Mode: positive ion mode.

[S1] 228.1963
Top [> 50 %]: 95.0859 [C7H11+] / 109.1014 [C8H13+] / 175.1479 [C13H19+ (loss of 2 H2O + NH3)]
High [20–50 %]: 81.0704 [C6H9+] / 83.0860 [C6H11+] / 97.1015 [C7H13+] / 133.1010 / 193.1583 [C13H21O+ (loss of H2O + NH3)]
Mid [5–20 %]: 79.0556 / 85.0661 / 90.0553 [C3H8NO2+] / 91.0555 / 93.0713 / 95.0496 [C6H7O+] / 96.0903 / 97.0662 / 105.0714 / 107.0870 / 110.1061 / 111.0807 [C7H11O+] / 119.0857 [C9H11+] / 121.1027 / 123.0820 / 123.1183 / 125.0978 / 137.0960 / 147.1166 [C11H15+ (loss of C2H11NO2)] / 149.1323 [C11H17+ (loss of C2H9NO2)] / 151.1134 / 151.1500 / 173.1175 / 174.9713 / 176.1517 / 211.1724 / 212.0682 / 228.1973 [C13H26NO2+ precursor]
Annotation: Composition C13H26NO2+; not identified further. Class: Fatty Acyls. (p = 1.00). Retention time: 252 s.

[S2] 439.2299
Top [> 50 %]: 439.2295 [C21H36NaO8+ precursor]
Mid [5–20 %]: 195.0990 [C9H16NaO3+] / 211.0938 [C9H16NaO4+] / 251.1251 [C12H20NaO4+] / 267.1197 [C12H20NaO5+]
Low [≤ 5 %]: 81.0712 / 83.0861 [C6H11+] / 89.0601 [C4H9O2+] / 93.0705 [C7H9+] / 95.0504 / 95.0859 [C7H11+] / 97.0663 / 97.1026 / 99.0443 [C5H7O2+] / 107.0858 [C8H11+] / 109.1014 [C8H13+] / 119.0870 / 121.1026 / 125.0977 / 127.1133 / 133.0859 / 133.1030 / 137.0976 / 155.1084 / 157.1240 / 163.1136 / 173.1172 [C9H17O3+] / 189.1121 [C9H17O4+] / 196.1051 / 212.0982 / 227.1310 / 229.1429 [C12H21O4+] / 239.1520 / 245.1420 / 252.1280 / 268.1238
Annotation: Ion C21H36NaO8+, likely [M+Na]+ of C21H36O8; structure open. (p = 0.97). Retention time: 255 s.

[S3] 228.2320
Top [> 50 %]: 228.2320 [C14H30NO+ precursor]
Mid [5–20 %]: 81.0704 [C6H9+] / 84.0813 [C5H10N+] / 95.0860 [C7H11+] / 109.1014 [C8H13+] / 183.1744 [C12H23O+ (loss of C2H7N)] / 210.2213 [C14H28N+ (loss of H2O)]
Low [≤ 5 %]: 83.0860 [C6H11+] / 85.0660 / 87.1047 / 91.0555 / 93.0713 / 97.1016 [C7H13+] / 98.1059 / 107.0870 / 110.1047 / 111.0820 / 116.1081 / 119.0855 / 123.1168 [C9H15+] / 125.0963 [C8H13O+] / 126.1006 / 133.1026 / 137.0975 / 141.1286 / 149.0137 / 152.0611 / 155.1061 / 173.1173 / 174.9707 / 175.1481 / 181.9725 / 189.1145 / 210.1900 / 211.2278 / 212.2368
Annotation: Composition C14H30NO+; not identified further. (p = 0.98). Retention time: 257 s.

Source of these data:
Listed for the study as a whole: Homo sapiens, environmental samples
Mass spectrometer: Orbitrap (Q-Exactive)
Preparation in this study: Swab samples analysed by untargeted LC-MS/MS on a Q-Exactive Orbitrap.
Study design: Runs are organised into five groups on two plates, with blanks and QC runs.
Material: swab
